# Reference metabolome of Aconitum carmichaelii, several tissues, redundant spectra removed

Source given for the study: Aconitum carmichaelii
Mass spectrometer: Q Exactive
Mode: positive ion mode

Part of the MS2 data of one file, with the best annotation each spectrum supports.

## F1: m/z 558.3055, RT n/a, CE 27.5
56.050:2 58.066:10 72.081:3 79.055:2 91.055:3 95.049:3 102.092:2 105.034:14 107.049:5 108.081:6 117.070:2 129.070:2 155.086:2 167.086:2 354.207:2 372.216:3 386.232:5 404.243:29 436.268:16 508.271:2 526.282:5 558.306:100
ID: C31H44NO8+; most likely C31H43NO8 as [M+H]+. No structure assigned. Likely class: Prenol lipids. Estimated probability 0.99.
Structure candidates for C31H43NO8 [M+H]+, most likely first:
CCN1CC2(COC)CCC(O)C34C1C(C(OC)C23)C1(OC(=O)c2ccccc2)CC(OC)C2CC4(O)C1C2O: 0.14
other: 0.86
Annotated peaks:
56.050 C3H6N+
58.066 C3H8N+
72.081 C4H10N+
79.055 C6H7+
91.055 C7H7+
95.049 C6H7O+
102.092 C5H12NO+
105.034 C7H5O+
107.049 C7H7O+
108.081 C7H10N+
117.070 C9H9+
129.070 C10H9+
155.086 C12H11+
167.086 C13H11+
354.207 C22H28NO3+
372.216 C19H32O7+•
386.232 C23H32NO4+
404.243 C23H34NO5+
436.268 C24H38NO6+
508.271 C30H38NO6+ (CH6O2 lost)
526.282 C30H40NO7+ (CH4O lost)
558.306 C31H44NO8+ precursor

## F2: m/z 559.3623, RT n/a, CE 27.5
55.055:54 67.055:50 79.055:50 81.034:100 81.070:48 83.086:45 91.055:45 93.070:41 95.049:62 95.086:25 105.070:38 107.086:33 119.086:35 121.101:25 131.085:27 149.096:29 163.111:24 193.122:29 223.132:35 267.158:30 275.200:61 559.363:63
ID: Tentative composition C33H51O7+. Estimated probability 0.81.
Annotated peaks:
55.055 C4H7+
67.055 C5H7+
79.055 C6H7+
81.034 C5H5O+
81.070 C6H9+
83.086 C6H11+
91.055 C7H7+
93.070 C7H9+
95.049 C6H7O+
95.086 C7H11+
105.070 C8H9+
107.086 C8H11+
119.086 C9H11+
121.101 C9H13+
131.085 C10H11+
149.096 C10H13O+
163.111 C11H15O+
193.122 C12H17O2+
223.132 C13H19O3+
267.158 C15H23O4+
275.200 C18H27O2+
559.363 C33H51O7+ precursor

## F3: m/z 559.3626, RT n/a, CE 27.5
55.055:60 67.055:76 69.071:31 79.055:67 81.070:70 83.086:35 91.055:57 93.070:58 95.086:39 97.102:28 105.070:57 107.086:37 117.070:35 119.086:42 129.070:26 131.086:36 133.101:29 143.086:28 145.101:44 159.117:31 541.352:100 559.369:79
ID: No confident match or formula.

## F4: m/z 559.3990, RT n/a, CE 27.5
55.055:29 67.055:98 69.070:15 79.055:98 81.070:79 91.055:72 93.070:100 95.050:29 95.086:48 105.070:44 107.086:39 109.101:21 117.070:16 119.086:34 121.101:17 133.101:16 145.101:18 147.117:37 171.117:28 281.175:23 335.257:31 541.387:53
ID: Tentative composition C34H55O6+. Estimated probability 0.81.
Annotated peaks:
55.055 C4H7+
67.055 C5H7+
69.070 C5H9+
79.055 C6H7+
81.070 C6H9+
91.055 C7H7+
93.070 C7H9+
95.050 C6H7O+
95.086 C7H11+
105.070 C8H9+
107.086 C8H11+
109.101 C8H13+
117.070 C9H9+
119.086 C9H11+
121.101 C9H13+
133.101 C10H13+
145.101 C11H13+
147.117 C11H15+
171.117 C13H15+
281.175 C16H25O4+
335.257 C21H35O3+
541.387 C34H53O5+ (H2O lost)

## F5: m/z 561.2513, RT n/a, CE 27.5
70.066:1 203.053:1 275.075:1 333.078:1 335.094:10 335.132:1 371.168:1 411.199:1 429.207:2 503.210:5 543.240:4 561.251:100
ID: C24H42NaO13+; most likely C24H42O13 as [M+Na]+. No structure assigned. Estimated probability 0.97.
Structure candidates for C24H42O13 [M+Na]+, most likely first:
CC(O)C=CC1(O)C(C)(C)CC(OC2OC(COC3OCC(O)C(O)C3O)C(O)C(O)C2O)CC1(C)O: 0.13
other: 0.87
Annotated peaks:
203.053 C6H12NaO6+
275.075 C9H16NaO8+
333.078 C11H18NaO10+
335.094 C11H20NaO10+
335.132 C12H24NaO9+
371.168 C16H28NaO8+
411.199 C19H32NaO8+
503.210 C21H36NaO12+ (C3H6O lost)
543.240 C24H40NaO12+ (H2O lost)
561.251 C24H42NaO13+ precursor

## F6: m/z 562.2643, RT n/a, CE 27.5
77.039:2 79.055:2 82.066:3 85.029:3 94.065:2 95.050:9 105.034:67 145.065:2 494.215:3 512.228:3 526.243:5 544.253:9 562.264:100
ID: C29H40NO10+; most likely C29H39NO10 as [M+H]+. No structure assigned. Estimated probability 0.93.
Annotated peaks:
82.066 C5H8N+
85.029 C4H5O2+
95.050 C6H7O+
105.034 C7H5O+
526.243 C29H36NO8+ (2 H2O lost)
544.253 C29H38NO9+ (H2O lost)
562.264 C29H40NO10+ precursor

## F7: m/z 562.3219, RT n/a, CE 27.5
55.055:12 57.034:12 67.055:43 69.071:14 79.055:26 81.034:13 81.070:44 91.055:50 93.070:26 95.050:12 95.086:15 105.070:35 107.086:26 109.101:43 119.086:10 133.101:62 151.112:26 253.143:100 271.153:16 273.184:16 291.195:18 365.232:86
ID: C27H48NO11+; most likely C27H44O11 as [M+NH4]+. No structure assigned. Estimated probability 0.99.
Annotated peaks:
55.055 C4H7+
57.034 C3H5O+
67.055 C5H7+
69.071 C5H9+
79.055 C6H7+
81.034 C5H5O+
81.070 C6H9+
91.055 C7H7+
93.070 C7H9+
95.050 C6H7O+
95.086 C7H11+
105.070 C8H9+
107.086 C8H11+
109.101 C8H13+
119.086 C9H11+
133.101 C10H13+
151.112 C10H15O+
253.143 C14H21O4+
271.153 C14H23O5+
273.184 C18H25O2+
291.195 C18H27O3+
365.232 C21H33O5+

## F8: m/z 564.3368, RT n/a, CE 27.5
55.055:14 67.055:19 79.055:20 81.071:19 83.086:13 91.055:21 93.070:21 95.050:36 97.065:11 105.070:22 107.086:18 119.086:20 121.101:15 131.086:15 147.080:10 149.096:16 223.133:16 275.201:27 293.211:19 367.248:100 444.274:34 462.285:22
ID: Ion formula C27H50NO11+; adduct and structure open. Estimated probability 0.99.
Annotated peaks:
55.055 C4H7+
67.055 C5H7+
79.055 C6H7+
81.071 C6H9+
83.086 C6H11+
91.055 C7H7+
93.070 C7H9+
95.050 C6H7O+
97.065 C6H9O+
105.070 C8H9+
107.086 C8H11+
119.086 C9H11+
121.101 C9H13+
131.086 C10H11+
147.080 C10H11O+
149.096 C10H13O+
223.133 C13H19O3+
275.201 C18H27O2+
293.211 C18H29O3+
367.248 C21H35O5+
444.274 C26H38NO5+
462.285 C26H40NO6+

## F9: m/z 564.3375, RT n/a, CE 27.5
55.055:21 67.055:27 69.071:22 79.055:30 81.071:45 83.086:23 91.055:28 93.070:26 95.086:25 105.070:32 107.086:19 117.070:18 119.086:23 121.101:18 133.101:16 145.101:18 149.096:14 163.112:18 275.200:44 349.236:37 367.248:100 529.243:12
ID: C27H50NO11+; most likely C27H46O11 as [M+NH4]+. No structure assigned. Estimated probability 0.94.
Annotated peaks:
55.055 C4H7+
67.055 C5H7+
69.071 C5H9+
79.055 C6H7+
81.071 C6H9+
83.086 C6H11+
91.055 C7H7+
93.070 C7H9+
95.086 C7H11+
105.070 C8H9+
107.086 C8H11+
117.070 C9H9+
119.086 C9H11+
121.101 C9H13+
133.101 C10H13+
145.101 C11H13+
149.096 C10H13O+
163.112 C11H15O+
275.200 C18H27O2+
367.248 C21H35O5+

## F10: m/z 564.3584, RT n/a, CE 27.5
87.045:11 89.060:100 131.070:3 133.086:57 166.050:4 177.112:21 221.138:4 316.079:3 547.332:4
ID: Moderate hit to dodecaethylene glycol, OCCOCCOCCOCCOCCOCCOCCOCCOCCOCCOCCOCCO; C24H50O13 as [M+NH4]+. The formula is firmer than the structure. Class: Organic oxygen compounds / Organooxygen compounds.
Annotated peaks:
87.045 C4H7O2+
89.060 C4H9O2+
131.070 C6H11O3+
133.086 C6H13O3+
177.112 C8H17O4+
221.138 C10H21O5+
547.332 C24H51O13+ (NH3 lost)

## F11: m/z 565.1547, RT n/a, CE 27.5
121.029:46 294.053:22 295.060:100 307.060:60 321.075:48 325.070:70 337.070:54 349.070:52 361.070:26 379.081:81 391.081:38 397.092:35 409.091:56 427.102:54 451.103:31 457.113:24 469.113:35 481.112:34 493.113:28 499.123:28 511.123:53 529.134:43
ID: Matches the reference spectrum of Isoschaftoside. Formula C26H28O14, ion [M+H]+, structure O=c1cc(-c2ccc(O)cc2)oc2c(C3OC(CO)C(O)C(O)C3O)c(O)c(C3OCC(O)C(O)C3O)c(O)c12. Could also be Schaftoside (O=c1cc(-c2ccc(O)cc2)oc2c(C3OCC(O)C(O)C3O)c(O)c(C3OC(CO)C(O)C(O)C3O)c(O)c12).
Annotated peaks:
121.029 C7H5O2+
294.053 C17H10O5+•
295.060 C17H11O5+
307.060 C18H11O5+
321.075 C19H13O5+
325.070 C18H13O6+
337.070 C19H13O6+
397.092 C21H17O8+
427.102 C22H19O9+
451.103 C24H19O9+
457.113 C23H21O10+
469.113 C24H21O10+ (C2H8O4 lost)
481.112 C25H21O10+ (CH8O4 lost)
493.113 C26H21O10+ (H8O4 lost)
499.123 C25H23O11+ (CH6O3 lost)
511.123 C26H23O11+ (3 H2O lost)
529.134 C26H25O12+ (2 H2O lost)

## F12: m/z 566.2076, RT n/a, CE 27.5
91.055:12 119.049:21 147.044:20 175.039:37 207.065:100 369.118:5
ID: C23H36NO15+; most likely C23H32O15 as [M+NH4]+. No structure assigned. Likely class: Cinnamic acids and derivatives. Estimated probability 1.00.
Annotated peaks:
91.055 C7H7+
119.049 C8H7O+
147.044 C9H7O2+
175.039 C10H7O3+
207.065 C11H11O4+
369.118 C17H21O9+

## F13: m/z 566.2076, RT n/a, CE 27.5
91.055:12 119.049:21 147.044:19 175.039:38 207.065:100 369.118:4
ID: C23H36NO15+; most likely C23H32O15 as [M+NH4]+. No structure assigned. Likely class: Cinnamic acids and derivatives. Estimated probability 1.00.
Annotated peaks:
91.055 C7H7+
119.049 C8H7O+
147.044 C9H7O2+
175.039 C10H7O3+
207.065 C11H11O4+
369.118 C17H21O9+

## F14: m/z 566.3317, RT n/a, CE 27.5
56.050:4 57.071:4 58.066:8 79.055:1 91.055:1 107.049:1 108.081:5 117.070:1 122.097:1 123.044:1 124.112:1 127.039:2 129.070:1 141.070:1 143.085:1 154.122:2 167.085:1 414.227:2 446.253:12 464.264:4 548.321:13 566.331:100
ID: Ion formula C30H48NO9+; adduct and structure open. Likely class: Prenol lipids. Estimated probability 1.00.
Annotated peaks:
56.050 C3H6N+
57.071 C4H9+
58.066 C3H8N+
79.055 C6H7+
91.055 C7H7+
107.049 C7H7O+
108.081 C7H10N+
117.070 C9H9+
122.097 C8H12N+
123.044 C7H7O2+
124.112 C8H14N+
127.039 C6H7O3+
129.070 C10H9+
141.070 C11H9+
143.085 C11H11+
154.122 C9H16NO+
167.085 C13H11+
446.253 C25H36NO6+
464.264 C25H38NO7+
548.321 C30H46NO8+ (H2O lost)
566.331 C30H48NO9+ precursor

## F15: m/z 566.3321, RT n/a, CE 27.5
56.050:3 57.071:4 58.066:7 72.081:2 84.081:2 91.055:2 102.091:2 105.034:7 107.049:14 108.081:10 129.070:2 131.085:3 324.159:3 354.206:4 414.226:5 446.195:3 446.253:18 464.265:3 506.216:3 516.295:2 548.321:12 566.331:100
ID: Ion formula C30H48NO9+; adduct and structure open. Estimated probability 1.00.
Annotated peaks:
56.050 C3H6N+
57.071 C4H9+
58.066 C3H8N+
72.081 C4H10N+
84.081 C5H10N+
91.055 C7H7+
102.091 C5H12NO+
105.034 C7H5O+
107.049 C7H7O+
108.081 C7H10N+
129.070 C10H9+
131.085 C10H11+
414.226 C21H34O8+•
446.253 C25H36NO6+
464.265 C25H38NO7+
516.295 C29H42NO7+ (CH6O2 lost)
548.321 C30H46NO8+ (H2O lost)
566.331 C30H48NO9+ precursor

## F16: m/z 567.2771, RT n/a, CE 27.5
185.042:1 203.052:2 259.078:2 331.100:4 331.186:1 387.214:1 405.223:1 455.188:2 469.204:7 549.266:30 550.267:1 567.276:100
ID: C27H44NaO11+; most likely C27H44O11 as [M+Na]+. No structure assigned. Estimated probability 0.98.
Annotated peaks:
203.052 C6H12NaO6+
259.078 C9H16NaO7+
331.100 C12H20NaO9+
455.188 C20H32NaO10+
469.204 C21H34NaO10+ (C6H10O lost)
549.266 C27H42NaO10+ (H2O lost)
567.276 C27H44NaO11+ precursor

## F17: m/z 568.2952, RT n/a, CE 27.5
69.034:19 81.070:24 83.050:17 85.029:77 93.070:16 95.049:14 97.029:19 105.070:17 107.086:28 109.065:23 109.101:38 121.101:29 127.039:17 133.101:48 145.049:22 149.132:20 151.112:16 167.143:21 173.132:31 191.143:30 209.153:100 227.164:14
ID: C25H46NO13+; most likely C25H42O13 as [M+NH4]+. No structure assigned. Estimated probability 0.96.
Annotated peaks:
69.034 C4H5O+
81.070 C6H9+
83.050 C5H7O+
85.029 C4H5O2+
93.070 C7H9+
95.049 C6H7O+
97.029 C5H5O2+
105.070 C8H9+
107.086 C8H11+
109.065 C7H9O+
109.101 C8H13+
121.101 C9H13+
127.039 C6H7O3+
133.101 C10H13+
145.049 C6H9O4+
149.132 C11H17+
151.112 C10H15O+
167.143 C11H19O+
173.132 C13H17+
191.143 C13H19O+
209.153 C13H21O2+
227.164 C13H23O3+

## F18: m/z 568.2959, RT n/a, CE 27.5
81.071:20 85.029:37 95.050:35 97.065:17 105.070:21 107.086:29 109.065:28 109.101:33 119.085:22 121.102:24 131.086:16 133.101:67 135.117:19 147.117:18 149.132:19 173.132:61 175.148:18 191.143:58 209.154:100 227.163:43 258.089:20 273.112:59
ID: C25H46NO13+; most likely C25H42O13 as [M+NH4]+. No structure assigned. Estimated probability 0.96.
Annotated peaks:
81.071 C6H9+
85.029 C4H5O2+
95.050 C6H7O+
97.065 C6H9O+
105.070 C8H9+
107.086 C8H11+
109.065 C7H9O+
109.101 C8H13+
119.085 C9H11+
121.102 C9H13+
131.086 C10H11+
133.101 C10H13+
135.117 C10H15+
147.117 C11H15+
149.132 C11H17+
173.132 C13H17+
175.148 C13H19+
191.143 C13H19O+
209.154 C13H21O2+
258.089 C15H14O4+•
273.112 C16H17O4+

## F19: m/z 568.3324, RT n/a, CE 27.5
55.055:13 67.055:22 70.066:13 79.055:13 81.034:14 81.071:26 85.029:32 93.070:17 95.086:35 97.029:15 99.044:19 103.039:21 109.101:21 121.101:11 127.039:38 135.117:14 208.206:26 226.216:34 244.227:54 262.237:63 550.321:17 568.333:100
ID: C26H50NO12+; most likely C26H49NO12 as [M+H]+. No structure assigned. Estimated probability 0.93.
Annotated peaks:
55.055 C4H7+
67.055 C5H7+
70.066 C4H8N+
79.055 C6H7+
81.034 C5H5O+
81.071 C6H9+
85.029 C4H5O2+
93.070 C7H9+
95.086 C7H11+
97.029 C5H5O2+
99.044 C5H7O2+
103.039 C4H7O3+
109.101 C8H13+
121.101 C9H13+
127.039 C6H7O3+
135.117 C10H15+
208.206 C14H26N+
226.216 C14H28NO+
244.227 C14H30NO2+
262.237 C14H32NO3+
550.321 C26H48NO11+ (H2O lost)
568.333 C26H50NO12+ precursor

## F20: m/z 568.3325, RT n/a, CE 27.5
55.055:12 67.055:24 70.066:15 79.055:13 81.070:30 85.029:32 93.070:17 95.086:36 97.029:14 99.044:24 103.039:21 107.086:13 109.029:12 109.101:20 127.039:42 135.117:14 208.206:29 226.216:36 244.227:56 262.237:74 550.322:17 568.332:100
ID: C26H50NO12+; most likely C26H49NO12 as [M+H]+. No structure assigned. Estimated probability 0.93.
Annotated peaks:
55.055 C4H7+
67.055 C5H7+
70.066 C4H8N+
79.055 C6H7+
81.070 C6H9+
85.029 C4H5O2+
93.070 C7H9+
95.086 C7H11+
97.029 C5H5O2+
99.044 C5H7O2+
103.039 C4H7O3+
107.086 C8H11+
109.029 C6H5O2+
109.101 C8H13+
127.039 C6H7O3+
135.117 C10H15+
208.206 C14H26N+
226.216 C14H28NO+
244.227 C14H30NO2+
262.237 C14H32NO3+
550.322 C26H48NO11+ (H2O lost)
568.332 C26H50NO12+ precursor

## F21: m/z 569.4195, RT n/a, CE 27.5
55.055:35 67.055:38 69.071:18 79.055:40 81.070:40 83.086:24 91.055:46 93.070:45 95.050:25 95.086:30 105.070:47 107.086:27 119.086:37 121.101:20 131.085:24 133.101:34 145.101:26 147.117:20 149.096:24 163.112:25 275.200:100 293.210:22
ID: Ion formula C36H57O5+; adduct and structure open. Estimated probability 0.93.
Annotated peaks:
55.055 C4H7+
67.055 C5H7+
69.071 C5H9+
79.055 C6H7+
81.070 C6H9+
83.086 C6H11+
91.055 C7H7+
93.070 C7H9+
95.050 C6H7O+
95.086 C7H11+
105.070 C8H9+
107.086 C8H11+
119.086 C9H11+
121.101 C9H13+
131.085 C10H11+
133.101 C10H13+
145.101 C11H13+
147.117 C11H15+
149.096 C10H13O+
163.112 C11H15O+
275.200 C18H27O2+

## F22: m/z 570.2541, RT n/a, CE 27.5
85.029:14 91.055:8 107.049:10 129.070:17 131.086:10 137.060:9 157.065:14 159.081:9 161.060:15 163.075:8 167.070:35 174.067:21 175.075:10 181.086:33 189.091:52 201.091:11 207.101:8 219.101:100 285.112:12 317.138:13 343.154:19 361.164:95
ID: C27H40NO12+; most likely C27H36O12 as [M+NH4]+. No structure assigned. Estimated probability 0.92.
Annotated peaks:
85.029 C4H5O2+
91.055 C7H7+
107.049 C7H7O+
129.070 C10H9+
131.086 C10H11+
137.060 C8H9O2+
157.065 C11H9O+
159.081 C11H11O+
161.060 C10H9O2+
163.075 C10H11O2+
167.070 C9H11O3+
174.067 C11H10O2+•
175.075 C11H11O2+
181.086 C10H13O3+
189.091 C12H13O2+
201.091 C13H13O2+
207.101 C12H15O3+
219.101 C13H15O3+
285.112 C17H17O4+
317.138 C18H21O5+
343.154 C20H23O5+
361.164 C20H25O6+

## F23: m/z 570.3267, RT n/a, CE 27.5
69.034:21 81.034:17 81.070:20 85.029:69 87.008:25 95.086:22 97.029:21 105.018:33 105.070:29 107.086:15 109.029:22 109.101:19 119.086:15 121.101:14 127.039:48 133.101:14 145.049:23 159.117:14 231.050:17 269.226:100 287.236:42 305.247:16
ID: Formula only (level 4): C29H44O10, [M+NH4]+.
Annotated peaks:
69.034 C4H5O+
81.034 C5H5O+
81.070 C6H9+
85.029 C4H5O2+
87.008 C3H3O3+
95.086 C7H11+
97.029 C5H5O2+
105.018 C3H5O4+
105.070 C8H9+
107.086 C8H11+
109.029 C6H5O2+
109.101 C8H13+
119.086 C9H11+
121.101 C9H13+
127.039 C6H7O3+
133.101 C10H13+
145.049 C6H9O4+
159.117 C12H15+
231.050 C9H11O7+
269.226 C20H29+
287.236 C20H31O+
305.247 C20H33O2+

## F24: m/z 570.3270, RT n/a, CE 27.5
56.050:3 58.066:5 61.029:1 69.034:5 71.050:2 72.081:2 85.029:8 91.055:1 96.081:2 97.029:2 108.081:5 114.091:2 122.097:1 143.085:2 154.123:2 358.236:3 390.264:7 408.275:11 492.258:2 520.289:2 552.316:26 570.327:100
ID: Ion formula C29H48NO10+; adduct and structure open. Likely class: Prenol lipids. Estimated probability 1.00.
Annotated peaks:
56.050 C3H6N+
58.066 C3H8N+
61.029 C2H5O2+
69.034 C4H5O+
71.050 C4H7O+
72.081 C4H10N+
85.029 C4H5O2+
91.055 C7H7+
96.081 C6H10N+
97.029 C5H5O2+
108.081 C7H10N+
114.091 C6H12NO+
122.097 C8H12N+
143.085 C11H11+
154.123 C9H16NO+
390.264 C23H36NO4+
408.275 C23H38NO5+
492.258 C26H38NO8+ (C3H10O2 lost)
552.316 C29H46NO9+ (H2O lost)
570.327 C29H48NO10+ precursor

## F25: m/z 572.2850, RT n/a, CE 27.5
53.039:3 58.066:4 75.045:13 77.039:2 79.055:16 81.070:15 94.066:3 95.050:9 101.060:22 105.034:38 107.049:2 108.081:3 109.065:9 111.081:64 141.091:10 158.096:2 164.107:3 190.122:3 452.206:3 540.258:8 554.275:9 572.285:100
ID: Tentative composition C31H42NO9+. Estimated probability 0.79.
Annotated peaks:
53.039 C4H5+
58.066 C3H8N+
75.045 C3H7O2+
79.055 C6H7+
81.070 C6H9+
94.066 C6H8N+
95.050 C6H7O+
101.060 C5H9O2+
105.034 C7H5O+
108.081 C7H10N+
109.065 C7H9O+
111.081 C7H11O+
141.091 C8H13O2+
164.107 C10H14NO+
190.122 C12H16NO+
452.206 C26H30NO6+
540.258 C30H38NO8+ (CH4O lost)
554.275 C31H40NO8+ (H2O lost)
572.285 C31H42NO9+ precursor
